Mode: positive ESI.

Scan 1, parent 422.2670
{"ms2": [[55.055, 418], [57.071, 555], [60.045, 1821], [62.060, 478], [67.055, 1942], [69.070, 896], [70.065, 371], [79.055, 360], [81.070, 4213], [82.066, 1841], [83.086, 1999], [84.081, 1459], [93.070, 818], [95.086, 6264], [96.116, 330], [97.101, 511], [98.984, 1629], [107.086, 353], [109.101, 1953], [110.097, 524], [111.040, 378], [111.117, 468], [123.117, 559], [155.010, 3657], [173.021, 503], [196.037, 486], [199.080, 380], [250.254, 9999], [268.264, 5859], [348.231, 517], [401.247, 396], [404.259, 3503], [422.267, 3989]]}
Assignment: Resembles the [M+H]+ spectrum of LPE O-16:1 (m/z 438.2979); the precursor differs by -CH4. 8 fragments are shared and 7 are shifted. That gives C20H40NO6P ([M+H]+). Treat the relationship as a lead only. Retention 5.8 min.
Assigned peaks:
- 67.055 = C5H7+
- 69.070 = C5H9+
- 79.055 = C6H7+
- 81.070 = C6H9+
- 82.066 = C5H8N+
- 83.086 = C6H11+
- 84.081 = C5H10N+
- 95.086 = C7H11+
- 97.101 = C7H13+
- 98.984 = H4O4P+
- 109.101 = C8H13+
- 111.117 = C8H15+
- 155.010 = C3H8O5P+
- 250.254 = C17H32N+
- 268.264 = C17H34NO+
- 348.231 = C17H35NO4P+ (loss of C3H6O2)
- 422.267 = C20H41NO6P+ precursor

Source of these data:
Source: Mus musculus
Instrument: Q Exactive
Preparation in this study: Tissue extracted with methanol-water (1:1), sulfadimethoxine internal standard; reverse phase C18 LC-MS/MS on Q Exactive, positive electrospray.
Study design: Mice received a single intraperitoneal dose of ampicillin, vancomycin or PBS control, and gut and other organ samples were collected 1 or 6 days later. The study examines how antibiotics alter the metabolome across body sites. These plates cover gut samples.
Extract: methanol-water (1:1)
Method: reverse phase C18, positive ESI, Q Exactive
Data set: ABX 3D Mouse Plates 1-16
MassIVE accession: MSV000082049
